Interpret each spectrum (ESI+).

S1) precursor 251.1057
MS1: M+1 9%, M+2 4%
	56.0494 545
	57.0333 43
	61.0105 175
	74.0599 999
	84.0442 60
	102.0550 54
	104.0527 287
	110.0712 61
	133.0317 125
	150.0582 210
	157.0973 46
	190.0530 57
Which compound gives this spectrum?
Tentative: Thr-Met (C9H18N2O4S, [M+H]+), CSCCC(NC(=O)C(N)C(C)O)C(=O)O, or a close isomer. (Organic acids and derivatives > Carboxylic acids and derivatives). Eluted at 476 s. CE 50.
Assigned peaks: m/z 56.0494 C3H6N+ (C6H13NO4S lost); m/z 57.0333 C3H5O+ (C6H14N2O3S lost); m/z 61.0105 C2H5S+ (C7H14N2O4 lost); m/z 74.0599 C3H8NO+ (C6H11NO3S lost); m/z 84.0442 C4H6NO+ (C5H13NO3S lost); m/z 102.0550 C4H8NO2+ (C5H11NO2S lost); m/z 104.0527 C4H10NS+ (C5H9NO4 lost); m/z 133.0317 C5H9O2S+ (C4H10N2O2 lost); m/z 150.0582 C5H12NO2S+ (C4H7NO2 lost); m/z 157.0973 C7H13N2O2+ (C2H6O2S lost); m/z 190.0530 C7H12NO3S+ (C2H7NO lost)

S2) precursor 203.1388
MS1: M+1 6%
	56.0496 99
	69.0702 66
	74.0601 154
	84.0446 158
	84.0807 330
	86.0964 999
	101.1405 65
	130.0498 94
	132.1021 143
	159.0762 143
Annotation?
Likely formula C9H18N2O3 ([M+H]+, ion C9H19N2O3+). Likely class: Carboxylic acids and derivatives. (p = 0.94). Eluted at 476 s. CE 50.
Possible structures for C9H18N2O3 [M+H]+ (probability): 0.13 Ala-Ile, CCC(C)C(NC(=O)C(C)N)C(=O)O; 0.04 Ala-Leu, CC(C)CC(NC(=O)C(C)N)C(=O)O; 0.83 none of these
Assigned peaks: m/z 56.0496 C3H6N+ (C6H13NO3 lost); m/z 69.0702 C5H9+ (C4H10N2O3 lost); m/z 74.0601 C3H8NO+ (C6H11NO2 lost); m/z 84.0446 C4H6NO+ (C5H13NO2 lost); m/z 84.0807 C5H10N+ (C4H9NO3 lost); m/z 86.0964 C5H12N+ (C4H7NO3 lost); m/z 130.0498 C5H8NO3+ (C4H11N lost); m/z 132.1021 C6H14NO2+ (C3H5NO lost); m/z 159.0762 C6H11N2O3+ (C3H8 lost)

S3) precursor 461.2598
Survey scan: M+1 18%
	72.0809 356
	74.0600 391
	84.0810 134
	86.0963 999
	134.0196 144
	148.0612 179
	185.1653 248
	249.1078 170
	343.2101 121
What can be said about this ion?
Likely formula C20H36N4O8 ([M+H]+, ion C20H37N4O8+). Likely class: Polypeptides. (p = 0.99). Eluted at 476 s. CE 50.
Assigned peaks: m/z 72.0809 C4H10N+; m/z 74.0600 C3H8NO+; m/z 84.0810 C5H10N+; m/z 86.0963 C5H12N+; m/z 148.0612 C5H10NO4+; m/z 185.1653 C10H21N2O+; m/z 249.1078 C9H17N2O6+; m/z 343.2101 C16H29N3O5+•

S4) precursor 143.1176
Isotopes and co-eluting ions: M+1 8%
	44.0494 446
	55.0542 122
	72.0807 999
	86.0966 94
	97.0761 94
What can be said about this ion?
The ion is C7H15N2O+. Possibly formed in the source. (p = 1.00). Eluted at 476 s. CE 50.
Assigned peaks: m/z 44.0494 C2H6N+ (C5H9NO lost); m/z 55.0542 C4H7+ (C3H8N2O lost); m/z 72.0807 C4H10N+ (C3H5NO lost); m/z 86.0966 C5H12N+ (C2H3NO lost); m/z 97.0761 C5H9N2+ (C2H6O lost)

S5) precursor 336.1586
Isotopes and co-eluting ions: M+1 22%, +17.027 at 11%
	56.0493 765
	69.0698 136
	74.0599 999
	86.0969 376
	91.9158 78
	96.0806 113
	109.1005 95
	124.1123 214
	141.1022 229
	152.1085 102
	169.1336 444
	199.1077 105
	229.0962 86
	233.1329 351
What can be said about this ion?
Likely formula C13H25N3O5S ([M+H]+, ion C13H26N3O5S+). Likely class: Polypeptides. (p = 0.98). Eluted at 478 s. CE 50.
Assigned peaks: m/z 56.0493 C3H6N+; m/z 69.0698 C5H9+; m/z 74.0599 C3H8NO+; m/z 86.0969 C5H12N+; m/z 96.0806 C6H10N+; m/z 109.1005 C8H13+; m/z 124.1123 C8H14N+; m/z 141.1022 C7H13N2O+ (C6H13NO4S lost); m/z 169.1336 C9H17N2O+ (C4H9NO4S lost); m/z 199.1077 C9H15N2O3+ (C4H11NO2S lost)

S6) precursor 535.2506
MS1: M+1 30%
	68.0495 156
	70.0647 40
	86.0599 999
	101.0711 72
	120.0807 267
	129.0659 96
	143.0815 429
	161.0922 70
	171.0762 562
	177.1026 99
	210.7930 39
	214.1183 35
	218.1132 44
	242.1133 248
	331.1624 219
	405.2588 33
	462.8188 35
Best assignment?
Likely formula C24H34N6O8 ([M+H]+, ion C24H35N6O8+). Likely class: Carboxylic acids and derivatives. (p = 0.97). Eluted at 478 s. CE 50.
Possible structures for C24H34N6O8 [M+H]+ (probability): 0.19 CC(NC(=O)C(C)NC(=O)CNC(=O)C1CC(O)CN1C(=O)C(Cc1ccccc1)NC(=O)CN)C(=O)O (in silico); 0.81 none of these
Assigned peaks: m/z 68.0495 C4H6N+; m/z 86.0599 C4H8NO+; m/z 101.0711 C4H9N2O+; m/z 120.0807 C8H10N+; m/z 129.0659 C5H9N2O2+; m/z 143.0815 C6H11N2O2+; m/z 161.0922 C6H13N2O3+; m/z 171.0762 C7H11N2O3+; m/z 177.1026 C10H13N2O+; m/z 218.1132 C8H16N3O4+; m/z 242.1133 C10H16N3O4+; m/z 331.1624 C15H25NO7+•

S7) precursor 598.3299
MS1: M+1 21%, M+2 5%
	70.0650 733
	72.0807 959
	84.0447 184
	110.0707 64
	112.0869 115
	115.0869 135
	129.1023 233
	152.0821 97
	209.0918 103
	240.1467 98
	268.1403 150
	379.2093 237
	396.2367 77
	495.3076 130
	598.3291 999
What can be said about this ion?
Likely formula C25H43N9O8 ([M+H]+, ion C25H44N9O8+). Likely class: Polypeptides. (p = 0.97). Eluted at 479 s. CE 50.
Possible structures for C25H43N9O8 [M+H]+ (probability): 0.22 CC(C)C(NC(=O)CNC(=O)C(CCCNC(=N)N)NC(=O)C1CCC(=O)N1)C(=O)NC(C(=O)NCC(=O)O)C(C)C (in silico); 0.78 none of these
Assigned peaks: m/z 70.0650 C4H8N+; m/z 72.0807 C4H10N+; m/z 84.0447 C4H6NO+; m/z 110.0707 C5H8N3+; m/z 112.0869 C5H10N3+; m/z 115.0869 C5H11N2O+; m/z 129.1023 C6H13N2O+; m/z 152.0821 C7H10N3O+; m/z 209.0918 C10H13N2O3+; m/z 240.1467 C12H20N2O3+•; m/z 268.1403 C11H18N5O3+; m/z 379.2093 C17H27N6O4+; m/z 598.3291 precursor

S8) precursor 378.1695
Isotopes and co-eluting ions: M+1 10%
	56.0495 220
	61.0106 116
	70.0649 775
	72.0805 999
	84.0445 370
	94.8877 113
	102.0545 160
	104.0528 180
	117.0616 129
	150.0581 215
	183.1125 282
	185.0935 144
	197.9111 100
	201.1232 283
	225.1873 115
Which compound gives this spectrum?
Likely formula C15H27N3O6S ([M+H]+, ion C15H28N3O6S+). (p = 0.98). Eluted at 479 s. CE 50.
Possible structures for C15H27N3O6S [M+H]+ (probability): 0.53 Glu-Val-Met, CSCCC(NC(=O)C(NC(=O)C(N)CCC(=O)O)C(C)C)C(=O)O; 0.47 none of these
Assigned peaks: m/z 56.0495 C3H6N+; m/z 61.0106 C2H5S+; m/z 70.0649 C4H8N+; m/z 72.0805 C4H10N+; m/z 84.0445 C4H6NO+; m/z 102.0545 C4H8NO2+; m/z 104.0528 C4H10NS+; m/z 150.0581 C5H12NO2S+; m/z 183.1125 C9H15N2O2+ (C6H13NO4S lost); m/z 201.1232 C9H17N2O3+ (C6H11NO3S lost)

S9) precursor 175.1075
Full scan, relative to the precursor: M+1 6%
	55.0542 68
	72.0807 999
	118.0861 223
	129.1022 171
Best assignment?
The ion is C7H15N2O3+. Likely class: Carboxylic acids and derivatives. (p = 1.00). Eluted at 479 s. CE 50.
Assigned peaks: m/z 55.0542 C4H7+ (C3H8N2O3 lost); m/z 72.0807 C4H10N+ (C3H5NO3 lost); m/z 118.0861 C5H12NO2+ (C2H3NO lost); m/z 129.1022 C6H13N2O+ (CH2O2 lost)

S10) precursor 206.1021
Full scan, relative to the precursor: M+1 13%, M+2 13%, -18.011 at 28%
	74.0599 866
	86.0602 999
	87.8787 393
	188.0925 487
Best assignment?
The ion is C8H16NO5+. (p = 0.99). Eluted at 480 s. CE 50.
Assigned peaks: m/z 74.0599 C3H8NO+ (C5H8O4 lost); m/z 86.0602 C4H8NO+ (C4H8O4 lost); m/z 188.0925 C8H14NO4+ (H2O lost)

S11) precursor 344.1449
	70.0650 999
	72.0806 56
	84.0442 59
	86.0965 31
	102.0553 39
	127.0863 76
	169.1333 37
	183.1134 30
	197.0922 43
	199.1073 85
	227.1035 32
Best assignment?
Likely formula C14H21N3O7 ([M+H]+, ion C14H22N3O7+). (p = 0.99). Eluted at 481 s. CE 50.
Assigned peaks: m/z 70.0650 C4H8N+; m/z 72.0806 C4H10N+; m/z 84.0442 C4H6NO+; m/z 127.0863 C6H11N2O+; m/z 197.0922 C9H13N2O3+ (C5H9NO4 lost); m/z 199.1073 C9H15N2O3+ (C5H7NO4 lost)

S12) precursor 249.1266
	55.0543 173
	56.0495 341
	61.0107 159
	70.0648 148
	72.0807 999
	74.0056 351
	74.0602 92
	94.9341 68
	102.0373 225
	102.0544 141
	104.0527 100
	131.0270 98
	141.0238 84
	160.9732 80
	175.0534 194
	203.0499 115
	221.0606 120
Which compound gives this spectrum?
Likely formula C10H20N2O3S ([M+H]+, ion C10H21N2O3S+). Likely class: Carboxylic acids and derivatives. (p = 0.93). Eluted at 485 s. CE 50.
Assigned peaks: m/z 55.0543 C4H7+ (C6H14N2O3S lost); m/z 56.0495 C3H6N+ (C7H15NO3S lost); m/z 61.0107 C2H5S+ (C8H16N2O3 lost); m/z 70.0648 C4H8N+ (C6H13NO3S lost); m/z 72.0807 C4H10N+ (C6H11NO3S lost); m/z 74.0056 C2H4NS+ (C8H17NO3 lost); m/z 74.0602 C3H8NO+ (C7H13NO2S lost); m/z 102.0373 C4H8NS+ (C6H13NO3 lost); m/z 102.0544 C4H8NO2+ (C6H13NOS lost); m/z 104.0527 C4H10NS+ (C6H11NO3 lost); m/z 131.0270 C4H7N2OS+ (C6H14O2 lost); m/z 175.0534 C6H11N2O2S+ (C4H10O lost)

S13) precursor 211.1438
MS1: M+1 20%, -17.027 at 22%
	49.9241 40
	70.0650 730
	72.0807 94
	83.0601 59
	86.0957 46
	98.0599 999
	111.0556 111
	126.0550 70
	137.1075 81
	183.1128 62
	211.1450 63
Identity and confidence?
The ion is C11H19N2O2+. Likely class: Carboxylic acids and derivatives. (p = 1.00). Eluted at 487 s. CE 50.
Assigned peaks: m/z 70.0650 C4H8N+ (C7H11NO2 lost); m/z 72.0807 C4H10N+ (C7H9NO2 lost); m/z 83.0601 C4H7N2+ (C7H12O2 lost); m/z 86.0957 C5H12N+ (C6H7NO2 lost); m/z 98.0599 C5H8NO+ (C6H11NO lost); m/z 111.0556 C5H7N2O+ (C6H12O lost); m/z 126.0550 C6H8NO2+ (C5H11N lost); m/z 137.1075 C8H13N2+ (C3H6O2 lost); m/z 183.1128 C9H15N2O2+ (C2H4 lost); m/z 211.1450 precursor

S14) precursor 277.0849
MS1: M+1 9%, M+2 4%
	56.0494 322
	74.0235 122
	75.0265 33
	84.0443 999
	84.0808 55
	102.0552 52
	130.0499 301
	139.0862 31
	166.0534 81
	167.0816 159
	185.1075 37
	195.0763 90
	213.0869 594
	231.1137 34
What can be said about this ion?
The ion is C10H17N2O5S+. Likely class: Carboxylic acids and derivatives. (p = 1.00). Eluted at 488 s. CE 50.
Assigned peaks: m/z 56.0494 C3H6N+; m/z 74.0235 C2H4NO2+; m/z 84.0443 C4H6NO+ (C6H11NO4S lost); m/z 84.0808 C5H10N+ (C5H7NO5S lost); m/z 102.0552 C4H8NO2+ (C6H9NO3S lost); m/z 130.0499 C5H8NO3+ (C5H9NO2S lost); m/z 166.0534 C5H12NO3S+ (C5H5NO2 lost); m/z 167.0816 C8H11N2O2+ (C2H6O3S lost); m/z 195.0763 C9H11N2O3+ (CH6O2S lost); m/z 213.0869 C9H13N2O4+ (CH4OS lost)

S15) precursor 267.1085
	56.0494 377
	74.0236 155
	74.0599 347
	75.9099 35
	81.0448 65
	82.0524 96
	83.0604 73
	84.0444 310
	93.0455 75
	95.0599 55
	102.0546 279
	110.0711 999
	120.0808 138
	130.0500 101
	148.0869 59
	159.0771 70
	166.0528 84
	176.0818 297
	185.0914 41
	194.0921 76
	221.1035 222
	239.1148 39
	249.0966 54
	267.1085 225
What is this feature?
The ion is C11H15N4O4+. Likely class: Carboxylic acids and derivatives. (p = 0.99). Eluted at 490 s. CE 50.
Possible structures (probability): 0.21 O=C1CCC(C(=O)NC(Cc2cnc[nH]2)C(=O)O)N1 as [M+H]+; 0.07 gamma-Glu-His, NC(CCC(=O)NC(Cc1cnc[nH]1)C(=O)O)C(=O)O as [M+H-H2O]+; 0.72 none of these
Assigned peaks: m/z 56.0494 C3H6N+; m/z 74.0236 C2H4NO2+ (C9H11N3O2 lost); m/z 74.0599 C3H8NO+ (C8H7N3O3 lost); m/z 81.0448 C4H5N2+ (C7H10N2O4 lost); m/z 83.0604 C4H7N2+ (C7H8N2O4 lost); m/z 84.0444 C4H6NO+ (C7H9N3O3 lost); m/z 93.0455 C5H5N2+ (C6H10N2O4 lost); m/z 95.0599 C5H7N2+ (C6H8N2O4 lost); m/z 102.0546 C4H8NO2+ (C7H7N3O2 lost); m/z 110.0711 C5H8N3+ (C6H7NO4 lost); m/z 120.0808 C8H10N+ (C3H5N3O4 lost); m/z 130.0500 C5H8NO3+ (C6H7N3O lost); m/z 148.0869 C8H10N3+ (C3H5NO4 lost); m/z 159.0771 C6H11N2O3+ (C5H4N2O lost); m/z 176.0818 C9H10N3O+ (C2H5NO3 lost); m/z 185.0914 C8H13N2O3+ (C3H2N2O lost); m/z 194.0921 C9H12N3O2+ (C2H3NO2 lost); m/z 221.1035 C10H13N4O2+ (CH2O2 lost); m/z 267.1085 precursor

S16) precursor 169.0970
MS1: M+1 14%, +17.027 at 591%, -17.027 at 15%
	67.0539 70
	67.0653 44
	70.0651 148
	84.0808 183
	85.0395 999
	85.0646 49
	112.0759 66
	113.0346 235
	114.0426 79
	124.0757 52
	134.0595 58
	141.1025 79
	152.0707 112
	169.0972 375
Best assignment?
The ion is C8H13N2O2+. (p = 1.00). Eluted at 490 s. CE 50.
Assigned peaks: m/z 67.0539 C5H7+ (C3H6N2O2 lost); m/z 70.0651 C4H8N+ (C4H5NO2 lost); m/z 84.0808 C5H10N+ (C3H3NO2 lost); m/z 85.0395 C3H5N2O+ (C5H8O lost); m/z 85.0646 C5H9O+ (C3H4N2O lost); m/z 112.0759 C6H10NO+ (C2H3NO lost); m/z 113.0346 C4H5N2O2+ (C4H8 lost); m/z 124.0757 C7H10NO+ (CH3NO lost); m/z 134.0595 C8H8NO+ (H2O + NH3 lost); m/z 141.1025 C7H13N2O+ (CO lost); m/z 152.0707 C8H10NO2+ (NH3 lost); m/z 169.0972 precursor

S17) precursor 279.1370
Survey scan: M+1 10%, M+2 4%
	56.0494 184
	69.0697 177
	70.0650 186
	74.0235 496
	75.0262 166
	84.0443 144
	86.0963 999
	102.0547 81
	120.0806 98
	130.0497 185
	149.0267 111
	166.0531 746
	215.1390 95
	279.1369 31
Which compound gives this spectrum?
Likely formula C11H22N2O4S ([M+H]+, ion C11H23N2O4S+). Likely class: Carboxylic acids and derivatives. (p = 1.00). Eluted at 490 s. CE 50.
Possible structures for C11H22N2O4S [M+H]+ (probability): 0.32 Ile-Met(O), CCC(C)C(N)C(=O)NC(CC[S+](C)[O-])C(=O)O; 0.09 CC(C)CC(N)C(=O)NC(CCS(C)=O)C(=O)O; 0.59 none of these
Assigned peaks: m/z 56.0494 C3H6N+; m/z 69.0697 C5H9+; m/z 70.0650 C4H8N+; m/z 74.0235 C2H4NO2+; m/z 84.0443 C4H6NO+ (C7H17NO3S lost); m/z 86.0963 C5H12N+ (C6H11NO4S lost); m/z 102.0547 C4H8NO2+ (C7H15NO2S lost); m/z 120.0806 C8H10N+ (C3H13NO4S lost); m/z 130.0497 C5H8NO3+ (C6H15NOS lost); m/z 149.0267 C5H9O3S+ (C6H14N2O lost); m/z 166.0531 C5H12NO3S+ (C6H11NO lost); m/z 215.1390 C10H19N2O3+ (CH4OS lost); m/z 279.1369 precursor

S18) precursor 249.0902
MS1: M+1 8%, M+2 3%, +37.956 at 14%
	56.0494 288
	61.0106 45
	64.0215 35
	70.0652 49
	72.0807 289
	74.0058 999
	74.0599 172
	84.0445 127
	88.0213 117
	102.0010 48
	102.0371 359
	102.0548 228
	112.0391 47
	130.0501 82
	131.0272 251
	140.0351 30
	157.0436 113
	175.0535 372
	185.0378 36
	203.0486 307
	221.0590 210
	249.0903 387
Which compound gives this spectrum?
Best ion formula, uncertain: C9H17N2O4S+. Likely class: Carboxylic acids and derivatives. (p = 0.84). Eluted at 490 s. CE 50.
Assigned peaks: m/z 56.0494 C3H6N+ (C6H11NO4S lost); m/z 61.0106 C2H5S+ (C7H12N2O4 lost); m/z 70.0652 C4H8N+ (C5H9NO4S lost); m/z 72.0807 C4H10N+ (C5H7NO4S lost); m/z 74.0058 C2H4NS+ (C7H13NO4 lost); m/z 74.0599 C3H8NO+ (C6H9NO3S lost); m/z 84.0445 C4H6NO+ (C5H11NO3S lost); m/z 88.0213 C3H6NS+ (C6H11NO4 lost); m/z 102.0010 C3H4NOS+ (C6H13NO3 lost); m/z 102.0371 C4H8NS+ (C5H9NO4 lost); m/z 102.0548 C4H8NO2+ (C5H9NO2S lost); m/z 112.0391 C5H6NO2+ (C4H11NO2S lost); m/z 130.0501 C5H8NO3+ (C4H9NOS lost); m/z 131.0272 C4H7N2OS+ (C5H10O3 lost); m/z 157.0436 C6H9N2OS+ (C3H8O3 lost); m/z 175.0535 C6H11N2O2S+ (C3H6O2 lost); m/z 203.0486 C7H11N2O3S+ (C2H6O lost); m/z 221.0590 C7H13N2O4S+ (C2H4 lost); m/z 249.0903 precursor

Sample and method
Mass spectrometer: Thermo Orbitrap Exploris 240
Run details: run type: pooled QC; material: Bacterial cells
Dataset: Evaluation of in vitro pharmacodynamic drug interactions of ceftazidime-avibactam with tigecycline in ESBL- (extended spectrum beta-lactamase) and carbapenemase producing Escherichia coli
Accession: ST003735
